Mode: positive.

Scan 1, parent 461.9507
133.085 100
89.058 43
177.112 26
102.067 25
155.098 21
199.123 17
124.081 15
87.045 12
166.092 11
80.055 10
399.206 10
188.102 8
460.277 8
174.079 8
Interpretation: Not annotated. RT = 224 s

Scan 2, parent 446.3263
428.316 100 C27H42NO3+ (loss of H2O)
426.302 33
430.329 29
429.322 28
128.071 12 C6H10NO2+
446.327 10 C27H44NO4+ precursor
427.301 9
173.132 5 C13H17+
161.133 4
269.187 4
129.074 3
409.298 3
159.088 3
429.196 3
Interpretation: Composition C27H44NO4+; not identified further. RT = 234 s

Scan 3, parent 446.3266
428.318 100 C27H42NO3+ (loss of H2O)
429.318 30
426.300 25
430.332 18
128.070 9 C6H10NO2+
89.060 6
427.300 6
446.324 6 C27H44NO4+ precursor
431.349 4
133.089 3
271.209 3
161.133 2
155.098 2
Interpretation: Composition C27H44NO4+; not identified further. RT = 234 s

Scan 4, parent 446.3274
428.318 100 C27H42NO3+ (loss of H2O)
429.319 30
426.299 20
446.323 10 C27H44NO4+ precursor
427.300 7
128.072 6
430.327 5
Interpretation: Composition C27H44NO4+; not identified further. RT = 235 s

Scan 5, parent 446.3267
428.315 100 C27H42NO3+ (loss of H2O)
426.300 37
429.320 23
427.304 10
128.070 6 C6H10NO2+
430.325 6
446.323 5 C27H44NO4+ precursor
271.200 3
161.135 2
133.083 2
Interpretation: Composition C27H44NO4+; not identified further. Likely class: Steroids and steroid derivatives. RT = 236 s

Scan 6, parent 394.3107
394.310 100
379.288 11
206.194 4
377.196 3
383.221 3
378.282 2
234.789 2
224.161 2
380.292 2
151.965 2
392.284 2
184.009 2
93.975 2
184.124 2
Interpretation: Not annotated. RT = 243 s

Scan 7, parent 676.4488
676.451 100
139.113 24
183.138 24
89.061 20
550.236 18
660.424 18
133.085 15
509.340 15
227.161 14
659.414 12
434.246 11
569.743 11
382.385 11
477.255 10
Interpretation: Unassigned. RT = 244 s

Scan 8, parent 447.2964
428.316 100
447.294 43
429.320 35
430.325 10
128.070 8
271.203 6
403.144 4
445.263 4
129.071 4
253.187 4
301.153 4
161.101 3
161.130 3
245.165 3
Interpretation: No annotation. RT = 245 s

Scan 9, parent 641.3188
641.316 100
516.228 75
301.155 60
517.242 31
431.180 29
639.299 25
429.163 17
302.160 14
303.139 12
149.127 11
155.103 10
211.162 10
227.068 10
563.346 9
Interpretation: No annotation. RT = 276 s

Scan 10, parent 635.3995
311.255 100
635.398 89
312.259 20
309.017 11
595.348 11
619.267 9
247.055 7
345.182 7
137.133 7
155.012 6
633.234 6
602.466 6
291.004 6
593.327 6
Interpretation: No confident match or formula. RT = 287 s

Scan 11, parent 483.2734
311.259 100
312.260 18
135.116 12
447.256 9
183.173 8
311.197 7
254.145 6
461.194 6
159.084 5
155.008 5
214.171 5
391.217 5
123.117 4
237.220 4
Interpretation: Unknown. RT = 312 s

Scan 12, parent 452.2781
311.257 100 C19H35O3+
312.262 15
452.274 15 C21H43NO7P+ precursor
155.010 10 C3H8O5P+
299.262 8
427.151 6
300.263 6
166.090 6
446.174 6
282.283 6
405.162 5
216.061 5 C5H15NO6P+
135.122 5
364.100 5
Interpretation: [M+H]+ of LPE 16:1, C21H42NO7P (rule-based lipid annotation). Double-bond position and branching are not determined. RT = 321 s

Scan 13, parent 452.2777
311.257 100 C19H35O3+
452.277 66 C21H43NO7P+ precursor
434.266 25 C21H41NO6P+ (loss of H2O)
312.264 21
282.280 12 C18H36NO+
280.265 7
155.010 7 C3H8O5P+
216.065 7
391.223 7 C19H36O6P+ (loss of C2H7NO)
435.265 6
198.054 3
237.222 3
283.282 3
173.020 2
Interpretation: [M+H]+ of LPE 16:1, C21H42NO7P (rule-based lipid annotation). RT = 323 s

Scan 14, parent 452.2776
311.258 100 C19H35O3+
452.278 69 C21H43NO7P+ precursor
434.268 22 C21H41NO6P+ (loss of H2O)
312.261 21
391.222 10 C19H36O6P+ (loss of C2H7NO)
216.063 8 C5H15NO6P+
435.269 7
282.277 6 C18H36NO+
280.264 6 C18H34NO+
155.011 5 C3H8O5P+
281.269 3
98.985 2
97.103 2
198.050 2
Interpretation: Lipid: LPE 16:1 (C21H42NO7P, [M+H]+). RT = 324 s

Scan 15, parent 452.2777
311.259 100 C19H35O3+
452.278 73 C21H43NO7P+ precursor
434.267 20 C21H41NO6P+ (loss of H2O)
312.262 18
216.063 8 C5H15NO6P+
391.225 7 C19H36O6P+ (loss of C2H7NO)
280.265 5
313.265 5
155.011 5 C3H8O5P+
435.267 4
237.222 2
282.278 2
229.048 2
Interpretation: Lipid: LPE 16:1 (C21H42NO7P, [M+H]+). RT = 326 s

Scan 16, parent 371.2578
121.064 100 C8H9O+
353.247 35 C24H33O2+ (loss of H2O)
371.262 32
147.079 27
335.233 15
122.067 13
219.174 12 C15H23O+
173.097 11 C12H13O+
159.079 11
175.111 10 C12H15O+
354.253 10
149.095 10
263.200 10 C17H27O2+
121.103 10
Interpretation: Composition C24H35O3+; not identified further. Likely class: Steroids and steroid derivatives. May be an in-source fragment. RT = 337 s

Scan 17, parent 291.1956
249.185 100 C16H25O2+ (loss of C2H2O)
291.195 75 C18H27O3+ precursor
233.154 22 C15H21O2+ (loss of C3H6O)
250.187 12
203.108 10
219.139 4
217.121 4
235.136 3
249.148 3
161.097 3
234.158 3
Interpretation: Composition C18H27O3+; not identified further. RT = 337 s.
Candidates, with the chance of each: 0.08 COC(=O)CC(O)c1cc(C(C)(C)C)c(O)c(C(C)(C)C)c1 as [M+H-H2O]+; 0.05 1-(3,5-ditert-butyl-4-hydroxyphenyl)butane-1,3-dione, CC(=O)CC(=O)c1cc(C(C)(C)C)c(O)c(C(C)(C)C)c1 as [M+H]+; 0.87 something else

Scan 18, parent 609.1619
207.065 100 C11H11O4+
237.076 77 C12H13O5+
163.039 55 C9H7O3+
429.119 52 C22H21O9+
399.110 41
193.050 20 C10H9O4+
591.148 19 C31H27O12+ (loss of H2O)
577.139 12
430.125 12 C22H22O9+•
592.160 10
341.066 9 C18H13O7+
208.071 8
547.123 7 C29H23O11+ (loss of C2H6O2)
400.115 6
Interpretation: Likely formula C31H28O13 ([M+H]+, ion C31H29O13+). RT = 338 s

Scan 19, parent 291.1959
249.185 100 C16H25O2+ (loss of C2H2O)
291.197 68 C18H27O3+ precursor
250.187 16
233.155 15
203.106 11 C13H15O2+ (loss of C5H12O)
219.137 9 C14H19O2+ (loss of C4H8O)
234.157 8
161.096 7 C11H13O+
191.110 5
177.091 4
198.141 3
235.133 3
284.189 2
188.090 2
Interpretation: Composition C18H27O3+; not identified further. RT = 338 s.
Candidates, with the chance of each: 0.08 COC(=O)CC(O)c1cc(C(C)(C)C)c(O)c(C(C)(C)C)c1 as [M+H-H2O]+; 0.05 1-(3,5-ditert-butyl-4-hydroxyphenyl)butane-1,3-dione, CC(=O)CC(=O)c1cc(C(C)(C)C)c(O)c(C(C)(C)C)c1 as [M+H]+; 0.87 something else

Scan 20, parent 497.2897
325.275 100 C20H37O3+
326.277 30
461.271 12
247.058 10 C6H16O8P+
155.010 7 C3H8O5P+
163.148 7
173.023 4
327.275 4
174.021 4
213.159 4
107.085 4
251.237 4 C17H31O+
167.152 3
283.174 3
Interpretation: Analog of LPG 16:0; mass difference +12.0000, +C. Likely C23H45O9P, observed as [M+H]+. Treat the relationship as a lead only. RT = 339 s

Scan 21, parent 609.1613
207.065 100 C11H11O4+
237.077 76 C12H13O5+
429.116 59 C22H21O9+
163.040 48
399.109 42 C21H19O8+
193.050 26 C10H9O4+
591.154 18
208.068 13
164.043 11
430.111 11 C18H22O12+•
592.142 10
400.110 9
385.091 9 C20H17O8+
177.113 9 C8H17O4+
Interpretation: Likely formula C31H28O13 ([M+H]+, ion C31H29O13+). RT = 339 s

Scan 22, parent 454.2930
313.275 100 C19H37O3+
314.279 28
155.012 12
311.262 10
137.050 5
229.053 5
98.987 5
312.260 4
95.085 4 C7H11+
313.229 4
280.257 4
452.788 4
409.221 3
111.047 3
Interpretation: Fragments are those of a lysophosphatidylethanolamine. Mass fits LPE 16:0, C21H44NO7P, as [M+H]+. RT = 340 s

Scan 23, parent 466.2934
325.275 100 C20H37O3+
466.294 50 C22H45NO7P+ precursor
326.278 22
448.284 20 C22H43NO6P+ (loss of H2O)
294.279 10 C19H36NO+
405.241 8 C20H38O6P+ (loss of C2H7NO)
216.063 7 C5H15NO6P+
155.010 4 C3H8O5P+
449.284 4
406.247 2
198.052 2
295.284 2
Interpretation: Lipid: LPE 17:1 (C22H44NO7P, [M+H]+). Double-bond position and branching are not determined. RT = 342 s

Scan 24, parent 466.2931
325.275 100 C20H37O3+
466.293 55 C22H45NO7P+ precursor
448.282 22 C22H43NO6P+ (loss of H2O)
326.278 17
216.063 8 C5H15NO6P+
294.279 6 C19H36NO+
405.238 6 C20H38O6P+ (loss of C2H7NO)
155.011 6 C3H8O5P+
449.285 3
198.052 3
173.022 3
327.280 3
Interpretation: [M+H]+ of LPE 17:1, C22H44NO7P (rule-based lipid annotation). RT = 343 s

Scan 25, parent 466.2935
325.273 100 C20H37O3+
466.292 59 C22H45NO7P+ precursor
326.277 23
448.282 21 C22H43NO6P+ (loss of H2O)
294.280 8 C19H36NO+
216.064 6
155.011 5 C3H8O5P+
405.238 5 C20H38O6P+ (loss of C2H7NO)
449.283 4
327.281 3
229.050 3
251.239 2
406.244 2
295.281 2
Interpretation: lysophosphatidylethanolamine; LPE 17:1; C22H44NO7P; [M+H]+. Double-bond position and branching are not determined. RT = 344 s

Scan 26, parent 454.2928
313.274 100 C19H37O3+
454.296 30 C21H45NO7P+ precursor
436.284 23
314.276 18
282.279 7 C18H36NO+
285.233 6
160.083 4
173.023 4
242.210 4
393.230 4
287.755 4
354.012 4
116.035 3
239.251 3
Interpretation: Level 3: LPE 16:0 | C21H44NO7P | [M+H]+. Branching and the place of the chain on the backbone are not determined. RT = 346 s

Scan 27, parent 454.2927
313.275 100 C19H37O3+
454.293 59 C21H45NO7P+ precursor
314.278 26
436.279 15 C21H43NO6P+ (loss of H2O)
393.240 13 C19H38O6P+ (loss of C2H7NO)
216.062 12 C5H15NO6P+
282.280 9 C18H36NO+
437.281 4
283.278 3
394.240 3
137.046 3
239.235 2
198.052 2
109.106 2
Interpretation: [M+H]+ of LPE 16:0, C21H44NO7P (rule-based lipid annotation). RT = 346 s

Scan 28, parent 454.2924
313.273 100 C19H37O3+
454.292 54 C21H45NO7P+ precursor
436.280 25 C21H43NO6P+ (loss of H2O)
314.278 23
393.242 10 C19H38O6P+ (loss of C2H7NO)
282.279 7 C18H36NO+
216.062 6 C5H15NO6P+
315.283 4
109.101 4
198.052 3
437.296 3
452.315 2
Interpretation: Lipid: LPE 16:0 (C21H44NO7P, [M+H]+). The spectrum gives chain length, not branching or attachment site. RT = 347 s

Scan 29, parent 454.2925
313.274 100 C19H37O3+
454.295 42 C21H45NO7P+ precursor
314.281 19
216.063 12 C5H15NO6P+
436.280 12 C21H43NO6P+ (loss of H2O)
282.278 9 C18H36NO+
393.236 8
173.022 4
452.329 4
155.007 4
198.054 4
283.279 3
81.070 3
437.286 3
Interpretation: [M+H]+ of LPE 16:0, C21H44NO7P (rule-based lipid annotation). RT = 348 s

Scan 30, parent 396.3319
239.149 100 C10H23O6+
379.306 88 C20H43O6+ (loss of NH3)
89.060 60 C4H9O2+
240.155 34
133.085 27 C6H13O3+
380.309 20
85.101 13 C6H13+
177.110 12
296.295 8 C19H38NO+
265.175 6
241.152 6
394.225 5
315.197 5
373.034 5
Interpretation: Likely formula C20H42O6 ([M+NH4]+, ion C20H46NO6+). RT = 351 s.
Candidates for C20H42O6 [M+NH4]+, with the chance of each: 0.35 2-[2-[2-[2-(2-decoxyethoxy)ethoxy]ethoxy]ethoxy]ethanol, CCCCCCCCCCOCCOCCOCCOCCOCCO; 0.11 CC(C)CCCCCCCOCCOCCOCCOCCOCCO; 0.05 CCCCCCC(C)CCOCCOCCOCCOCCOCCO; 0.05 CCCCC(C)CCCCOCCOCCOCCOCCOCCO; 0.05 CCCCCCCC(C)COCCOCCOCCOCCOCCO; 0.39 something else

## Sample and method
Sample origin: Homo sapiens
Instrument: maXis
Study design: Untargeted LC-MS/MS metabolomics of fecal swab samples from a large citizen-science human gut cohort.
Material: feces
Extract: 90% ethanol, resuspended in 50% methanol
Clinical group: healthy
Dataset: AmericanGut3K dataset
Tags: Fecal
Accession: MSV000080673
